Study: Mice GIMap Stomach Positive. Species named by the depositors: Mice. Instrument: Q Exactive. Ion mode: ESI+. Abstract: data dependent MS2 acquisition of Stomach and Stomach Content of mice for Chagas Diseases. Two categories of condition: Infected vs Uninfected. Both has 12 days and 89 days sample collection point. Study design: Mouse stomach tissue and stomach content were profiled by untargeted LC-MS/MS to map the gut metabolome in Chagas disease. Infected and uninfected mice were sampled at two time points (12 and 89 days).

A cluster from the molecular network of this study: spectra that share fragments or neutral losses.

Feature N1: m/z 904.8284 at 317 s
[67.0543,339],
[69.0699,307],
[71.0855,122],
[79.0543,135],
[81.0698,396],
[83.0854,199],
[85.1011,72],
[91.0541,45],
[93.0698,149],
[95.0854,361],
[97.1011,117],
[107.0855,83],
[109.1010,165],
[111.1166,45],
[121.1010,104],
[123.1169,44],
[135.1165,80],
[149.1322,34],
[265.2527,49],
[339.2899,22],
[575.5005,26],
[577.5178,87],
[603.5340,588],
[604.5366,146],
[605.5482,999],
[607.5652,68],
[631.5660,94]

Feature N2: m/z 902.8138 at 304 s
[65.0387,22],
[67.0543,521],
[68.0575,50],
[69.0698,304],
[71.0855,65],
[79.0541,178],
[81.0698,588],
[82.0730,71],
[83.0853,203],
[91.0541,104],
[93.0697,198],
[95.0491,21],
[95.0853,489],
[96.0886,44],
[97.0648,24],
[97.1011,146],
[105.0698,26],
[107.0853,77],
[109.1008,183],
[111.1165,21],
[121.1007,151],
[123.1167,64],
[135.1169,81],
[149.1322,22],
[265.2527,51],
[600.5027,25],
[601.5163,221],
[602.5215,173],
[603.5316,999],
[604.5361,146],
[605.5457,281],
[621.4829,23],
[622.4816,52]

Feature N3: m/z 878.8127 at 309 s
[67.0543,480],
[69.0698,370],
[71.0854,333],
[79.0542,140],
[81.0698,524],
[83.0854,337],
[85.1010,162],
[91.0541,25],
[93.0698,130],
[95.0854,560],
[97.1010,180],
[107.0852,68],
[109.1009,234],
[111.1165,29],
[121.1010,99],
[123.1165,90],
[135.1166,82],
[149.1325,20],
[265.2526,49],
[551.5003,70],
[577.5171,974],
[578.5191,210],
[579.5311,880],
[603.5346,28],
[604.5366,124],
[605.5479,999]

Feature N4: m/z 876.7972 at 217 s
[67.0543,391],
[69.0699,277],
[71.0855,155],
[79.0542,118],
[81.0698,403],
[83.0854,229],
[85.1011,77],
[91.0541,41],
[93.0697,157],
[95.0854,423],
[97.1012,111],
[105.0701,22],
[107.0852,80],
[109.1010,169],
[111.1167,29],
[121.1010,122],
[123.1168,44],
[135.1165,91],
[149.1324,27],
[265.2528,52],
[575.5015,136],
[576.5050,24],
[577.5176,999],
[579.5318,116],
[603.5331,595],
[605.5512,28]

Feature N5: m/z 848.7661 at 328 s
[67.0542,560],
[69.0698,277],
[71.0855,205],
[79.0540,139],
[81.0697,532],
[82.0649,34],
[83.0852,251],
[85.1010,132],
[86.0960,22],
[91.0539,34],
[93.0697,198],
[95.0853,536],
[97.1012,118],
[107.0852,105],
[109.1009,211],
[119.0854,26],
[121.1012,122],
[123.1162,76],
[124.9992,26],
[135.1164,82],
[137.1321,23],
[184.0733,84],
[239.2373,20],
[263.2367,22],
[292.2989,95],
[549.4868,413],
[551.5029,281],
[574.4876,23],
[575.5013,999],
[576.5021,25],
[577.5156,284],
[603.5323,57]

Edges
N2 to N1: +2.0146, +H2
N4 to N1: +28.0312, +C2H4
N4 to N3: +2.0155, +H2
N5 to N3: +30.0466, +C2H6

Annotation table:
N2: Level 3: TG 54:3 | C57H104O6 | [M+NH4]+. Sum composition; the individual chains are not resolved.
N1: Level 3: TG 54:2 | C57H106O6 | [M+NH4]+.
N4: [M+NH4]+ of TG 52:2, C55H102O6 (rule-based lipid annotation). Sum composition; the individual chains are not resolved.
N3: Lipid: TG 52:1 (C55H104O6, [M+NH4]+).
N5: triacylglycerol; TG 50:2; C53H98O6; [M+NH4]+.
